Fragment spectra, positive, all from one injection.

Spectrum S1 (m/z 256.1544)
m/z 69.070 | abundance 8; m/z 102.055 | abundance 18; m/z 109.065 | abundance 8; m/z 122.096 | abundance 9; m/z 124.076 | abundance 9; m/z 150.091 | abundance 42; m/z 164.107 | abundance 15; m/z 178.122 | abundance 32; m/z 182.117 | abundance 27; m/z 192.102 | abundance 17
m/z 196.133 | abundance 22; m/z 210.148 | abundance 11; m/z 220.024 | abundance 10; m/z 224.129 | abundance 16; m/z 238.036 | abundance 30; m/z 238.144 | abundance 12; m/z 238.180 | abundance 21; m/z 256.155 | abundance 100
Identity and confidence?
The ion is C13H22NO4+. Estimated probability 0.97. Retention time: 110 s.
Annotated peaks: 256.155 precursor; 238.144 C13H20NO3+; 224.129 C12H18NO3+; 196.133 C11H18NO2+; 192.102 C11H14NO2+; 182.117 C10H16NO2+; 164.107 C10H14NO+; 150.091 C9H12NO+; 124.076 C7H10NO+; 122.096 C8H12N+; 109.065 C7H9O+; 102.055 C4H8NO2+; 69.070 C5H9+

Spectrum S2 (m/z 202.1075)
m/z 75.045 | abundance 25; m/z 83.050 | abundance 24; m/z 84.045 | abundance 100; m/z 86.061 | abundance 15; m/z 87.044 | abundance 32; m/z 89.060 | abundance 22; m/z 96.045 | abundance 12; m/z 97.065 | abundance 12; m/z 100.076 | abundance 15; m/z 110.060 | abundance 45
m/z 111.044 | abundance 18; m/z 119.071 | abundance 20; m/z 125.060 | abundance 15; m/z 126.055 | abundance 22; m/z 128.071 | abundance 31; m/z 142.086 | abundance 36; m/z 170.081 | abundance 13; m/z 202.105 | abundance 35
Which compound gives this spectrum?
The ion is C9H16NO4+. Estimated probability 1.00. Retention time: 107 s.
Annotated peaks: 170.081 C8H12NO3+; 142.086 C7H12NO2+; 128.071 C6H10NO2+; 126.055 C6H8NO2+; 125.060 C7H9O2+; 119.071 C5H11O3+; 111.044 C6H7O2+; 110.060 C6H8NO+; 100.076 C5H10NO+; 97.065 C6H9O+; 96.045 C5H6NO+; 89.060 C4H9O2+; 87.044 C4H7O2+; 86.061 C4H8NO+; 84.045 C4H6NO+; 83.050 C5H7O+; 75.045 C3H7O2+

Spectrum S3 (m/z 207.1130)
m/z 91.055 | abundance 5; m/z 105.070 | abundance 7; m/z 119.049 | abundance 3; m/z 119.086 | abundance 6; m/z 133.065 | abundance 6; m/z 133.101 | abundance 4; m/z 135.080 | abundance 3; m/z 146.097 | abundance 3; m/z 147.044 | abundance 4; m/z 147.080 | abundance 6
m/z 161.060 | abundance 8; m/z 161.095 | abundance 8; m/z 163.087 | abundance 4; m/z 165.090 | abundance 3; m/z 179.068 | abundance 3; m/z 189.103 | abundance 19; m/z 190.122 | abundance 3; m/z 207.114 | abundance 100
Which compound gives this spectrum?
The ion is C11H15N2O2+. Estimated probability 0.98. Retention time: 110 s.
Annotated peaks: 207.114 precursor; 189.103 C11H13N2O+; 163.087 C9H11N2O+; 161.060 C10H9O2+; 147.080 C10H11O+; 147.044 C9H7O2+; 146.097 C10H12N+; 135.080 C9H11O+; 133.101 C10H13+; 133.065 C9H9O+; 119.086 C9H11+; 119.049 C8H7O+; 105.070 C8H9+; 91.055 C7H7+

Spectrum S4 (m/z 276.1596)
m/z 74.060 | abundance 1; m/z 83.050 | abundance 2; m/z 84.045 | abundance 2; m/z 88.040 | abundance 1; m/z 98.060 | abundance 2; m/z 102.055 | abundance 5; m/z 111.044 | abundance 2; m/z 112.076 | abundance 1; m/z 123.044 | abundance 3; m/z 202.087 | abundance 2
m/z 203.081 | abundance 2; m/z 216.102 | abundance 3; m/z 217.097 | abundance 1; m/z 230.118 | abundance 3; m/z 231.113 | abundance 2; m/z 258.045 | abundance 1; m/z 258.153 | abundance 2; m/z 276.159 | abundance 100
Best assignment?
Ion formula probably C16H22NO3+. Estimated probability 0.56. Retention time: 108 s.
Annotated peaks: 276.159 precursor; 230.118 C14H16NO2+; 216.102 C13H14NO2+; 202.087 C12H12NO2+; 123.044 C7H7O2+; 112.076 C6H10NO+; 111.044 C6H7O2+; 102.055 C4H8NO2+; 98.060 C5H8NO+; 88.040 C3H6NO2+; 84.045 C4H6NO+; 83.050 C5H7O+; 74.060 C3H8NO+

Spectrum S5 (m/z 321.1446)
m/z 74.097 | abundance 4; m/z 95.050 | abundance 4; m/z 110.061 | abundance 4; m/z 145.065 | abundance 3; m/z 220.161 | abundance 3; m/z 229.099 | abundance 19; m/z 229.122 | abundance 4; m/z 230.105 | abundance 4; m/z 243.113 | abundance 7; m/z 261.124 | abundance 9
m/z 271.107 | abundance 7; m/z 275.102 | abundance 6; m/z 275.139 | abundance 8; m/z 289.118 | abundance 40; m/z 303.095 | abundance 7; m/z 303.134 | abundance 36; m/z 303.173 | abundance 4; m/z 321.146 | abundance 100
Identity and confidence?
The ion is C16H21N2O5+. Estimated probability 0.99. Retention time: 108 s.
Annotated peaks: 321.146 precursor; 303.134 C16H19N2O4+; 289.118 C15H17N2O4+; 275.139 C15H19N2O3+; 261.124 C14H17N2O3+; 243.113 C14H15N2O2+; 145.065 C10H9O+; 110.061 C6H8NO+; 95.050 C6H7O+; 74.097 C4H12N+

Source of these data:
Source given for the study: environmental samples
Instrument: Q Exactive HF
Preparation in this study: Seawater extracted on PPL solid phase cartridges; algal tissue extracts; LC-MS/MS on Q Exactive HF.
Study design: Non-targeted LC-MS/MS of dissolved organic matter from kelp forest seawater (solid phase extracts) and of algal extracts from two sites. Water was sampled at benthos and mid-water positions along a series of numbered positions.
Setting: kelp forest site 1
Extract: PPL solid phase extraction
Material: seawater dissolved organic matter
Water position: Benthos
Project: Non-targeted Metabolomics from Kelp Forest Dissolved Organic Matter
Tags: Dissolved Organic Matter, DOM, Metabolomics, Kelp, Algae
